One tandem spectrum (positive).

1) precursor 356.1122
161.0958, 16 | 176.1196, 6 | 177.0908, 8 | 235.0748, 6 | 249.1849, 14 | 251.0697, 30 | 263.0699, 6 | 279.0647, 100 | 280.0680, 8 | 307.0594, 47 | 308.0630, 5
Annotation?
Ion formula probably C19H18NO6+. Estimated probability 0.89. Retention 10.7 min.
Assigned peaks: m/z 161.0958 C11H13O+ loss of C8H5NO5; m/z 177.0908 C11H13O2+ loss of C8H5NO4; m/z 235.0748 C16H11O2+ loss of C3H7NO4; m/z 251.0697 C16H11O3+ loss of C3H7NO3; m/z 263.0699 C17H11O3+ loss of C2H7NO3; m/z 279.0647 C17H11O4+ loss of C2H7NO2; m/z 307.0594 C18H11O5+ loss of CH7NO
Possible structures for C19H14O6 [M+NH4]+ (probability): 0.28 Fluostatin f, COC1c2c(cc(O)c3c2C(=O)c2cccc(O)c2-3)C(=O)C2(C)OC12; 0.72 something else

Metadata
Organisms in the study include: Bacteria, Fungi
Instrument: Q Exactive Plus
Study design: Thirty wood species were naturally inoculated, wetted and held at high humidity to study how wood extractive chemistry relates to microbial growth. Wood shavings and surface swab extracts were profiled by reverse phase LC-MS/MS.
Material: wood shavings extract
Method: reverse phase LC-MS/MS, Q Exactive Plus
Extract: 50% methanol soak
Project: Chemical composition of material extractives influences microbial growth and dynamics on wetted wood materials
